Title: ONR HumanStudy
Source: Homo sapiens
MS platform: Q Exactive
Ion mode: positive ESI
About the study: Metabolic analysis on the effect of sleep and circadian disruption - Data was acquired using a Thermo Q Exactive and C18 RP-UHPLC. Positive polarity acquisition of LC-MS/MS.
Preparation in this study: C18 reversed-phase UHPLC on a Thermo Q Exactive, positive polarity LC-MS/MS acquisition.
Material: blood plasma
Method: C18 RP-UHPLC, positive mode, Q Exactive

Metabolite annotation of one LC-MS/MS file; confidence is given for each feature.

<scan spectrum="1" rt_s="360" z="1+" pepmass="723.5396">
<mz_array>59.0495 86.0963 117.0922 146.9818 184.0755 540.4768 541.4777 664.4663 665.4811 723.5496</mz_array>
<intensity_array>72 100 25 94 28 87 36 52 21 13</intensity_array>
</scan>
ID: C39H77N2NaO6P+; most likely C39H77N2O6P as [M+Na]+. No structure assigned. Class: Sphingolipids.
Fragment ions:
664.4663 C36H68NNaO6P+ (loss of C3H9N)
184.0755 C12H10NO+
146.9818 C2H5NaO4P+
117.0922 C6H13O2+
86.0963 C5H12N+
59.0495 C3H7O+

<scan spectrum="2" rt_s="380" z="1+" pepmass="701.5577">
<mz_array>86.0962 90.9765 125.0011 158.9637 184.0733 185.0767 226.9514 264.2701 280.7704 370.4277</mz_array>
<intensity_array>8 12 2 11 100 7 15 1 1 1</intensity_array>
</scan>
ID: [M+H]+ of SM 34:2;O2, C39H77N2O6P (rule-based lipid annotation).
Fragment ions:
184.0733 C5H15NO4P+
86.0962 C5H12N+

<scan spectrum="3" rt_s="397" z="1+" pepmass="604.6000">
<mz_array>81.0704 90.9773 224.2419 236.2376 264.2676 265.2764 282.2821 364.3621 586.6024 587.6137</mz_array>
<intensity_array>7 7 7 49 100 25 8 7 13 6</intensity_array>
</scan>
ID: Lipid: Cer 40:1;O2 (C40H79NO3, [M+H-H2O]+).
Fragment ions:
264.2676 C18H34N+
236.2376 C16H30N+
81.0704 C6H9+

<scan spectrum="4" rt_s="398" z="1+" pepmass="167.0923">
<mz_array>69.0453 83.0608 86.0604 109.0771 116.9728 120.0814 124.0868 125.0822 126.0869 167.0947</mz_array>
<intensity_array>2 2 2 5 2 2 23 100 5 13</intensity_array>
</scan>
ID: C7H11N4O+; most likely C7H10N4O as [M+H]+. No structure assigned. Class: Organonitrogen compounds.
Fragment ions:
125.0822 C5H9N4+ (loss of C2H2O)
124.0868 C6H10N3+ (loss of HNCO)
109.0771 C6H9N2+ (loss of CH2N2O)
Ranked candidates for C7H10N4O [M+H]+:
CC(=O)Nc1nc(C)nc(C)n1 (in silico): 6%
CC(=O)Nc1nnc(C)c(C)n1 (in silico): 5%
N-[6-(methylamino)pyrimidin-4-yl]acetamide, CNc1cc(NC(C)=O)ncn1: 4%
something else: 85%

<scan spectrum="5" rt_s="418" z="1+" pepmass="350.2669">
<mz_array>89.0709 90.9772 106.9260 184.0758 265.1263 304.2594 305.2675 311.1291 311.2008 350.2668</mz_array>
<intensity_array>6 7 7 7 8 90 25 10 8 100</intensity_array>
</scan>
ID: Ion formula C19H37NNaO3+; adduct and structure open. Another ion of the same compound would help confirm this.
Fragment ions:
350.2668 C19H37NNaO3+ (precursor)
304.2594 C18H35NNaO+ (loss of CH2O2)

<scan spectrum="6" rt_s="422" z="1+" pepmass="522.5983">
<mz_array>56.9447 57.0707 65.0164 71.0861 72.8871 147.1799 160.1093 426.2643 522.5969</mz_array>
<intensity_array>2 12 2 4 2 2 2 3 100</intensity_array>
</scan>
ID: Ion formula C36H76N+; adduct and structure open. Class: Organonitrogen compounds.
Fragment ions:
522.5969 C36H76N+ (precursor)
71.0861 C5H11+
57.0707 C4H9+

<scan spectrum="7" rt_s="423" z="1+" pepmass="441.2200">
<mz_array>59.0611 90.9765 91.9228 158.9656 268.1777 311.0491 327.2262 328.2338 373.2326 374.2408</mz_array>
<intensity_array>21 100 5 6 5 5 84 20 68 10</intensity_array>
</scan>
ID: No confident match or formula.

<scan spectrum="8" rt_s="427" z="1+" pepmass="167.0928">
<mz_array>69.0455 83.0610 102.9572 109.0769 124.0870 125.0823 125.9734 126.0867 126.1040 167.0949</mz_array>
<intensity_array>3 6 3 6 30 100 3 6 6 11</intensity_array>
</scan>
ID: C7H11N4O+; most likely C7H10N4O as [M+H]+. No structure assigned. Class: Organonitrogen compounds.
Fragment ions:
125.0823 C5H9N4+ (loss of C2H2O)
124.0870 C6H10N3+ (loss of HNCO)
109.0769 C6H9N2+ (loss of CH2N2O)
83.0610 C4H7N2+ (loss of C3H4N2O)
Ranked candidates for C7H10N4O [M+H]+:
CC(=O)Nc1nc(C)nc(C)n1 (in silico): 6%
CC(=O)Nc1nnc(C)c(C)n1 (in silico): 5%
N-[6-(methylamino)pyrimidin-4-yl]acetamide, CNc1cc(NC(C)=O)ncn1: 4%
something else: 85%

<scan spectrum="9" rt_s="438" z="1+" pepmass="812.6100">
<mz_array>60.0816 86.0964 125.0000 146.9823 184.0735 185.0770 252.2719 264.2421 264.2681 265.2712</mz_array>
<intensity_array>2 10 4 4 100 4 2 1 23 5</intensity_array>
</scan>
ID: Lipid PC 38:3 (C46H86NO8P, [M+H]+); chains and positions are not fixed.
Fragment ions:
264.2681 C18H34N+
184.0735 C5H15NO4P+
86.0964 C5H12N+
